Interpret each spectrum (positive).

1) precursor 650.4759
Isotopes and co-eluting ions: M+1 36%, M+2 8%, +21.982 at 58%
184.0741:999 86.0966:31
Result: Composition C34H69NO8P+; not identified further. Likely class: Glycerophospholipids. (p = 1.00). Retention time: 5.8 min. Collision energy 27.5.
Peaks:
m/z 184.0741 C5H15NO4P+

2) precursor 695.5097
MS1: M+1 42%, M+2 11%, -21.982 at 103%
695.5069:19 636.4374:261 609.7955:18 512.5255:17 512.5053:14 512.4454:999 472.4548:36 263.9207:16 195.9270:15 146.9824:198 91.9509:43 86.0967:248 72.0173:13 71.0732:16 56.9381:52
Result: Ion C37H73N2NaO6P+, likely [M+Na]+ of C37H73N2O6P; structure open. Likely class: Sphingolipids. (p = 0.98). Retention time: 5.9 min. Collision energy 27.5.
Peaks:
m/z 86.0967 C5H12N+
m/z 146.9824 C2H5NaO4P+
m/z 636.4374 C34H64NNaO6P+ (C3H9N lost)
m/z 695.5069 C37H73N2NaO6P+ precursor

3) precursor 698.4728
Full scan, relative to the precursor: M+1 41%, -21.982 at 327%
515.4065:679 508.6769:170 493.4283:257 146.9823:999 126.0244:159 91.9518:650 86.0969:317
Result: Ion C36H70NNaO8P+, likely [M+Na]+ of C36H70NO8P; structure open. Likely class: Glycerophospholipids. (p = 0.97). Retention time: 5.9 min. Collision energy 27.5.
Peaks:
m/z 86.0969 C5H12N+
m/z 146.9823 C2H5NaO4P+
m/z 493.4283 C31H57O4+

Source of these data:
Acquired on: Thermo Q Exactive Orbitrap
Run type: pooled QC
Sample metadata: material: Blood (plasma); chromatography: Reversed phase; Thermo Acclaim C30 (150 x 2.1mm,3um)
Study: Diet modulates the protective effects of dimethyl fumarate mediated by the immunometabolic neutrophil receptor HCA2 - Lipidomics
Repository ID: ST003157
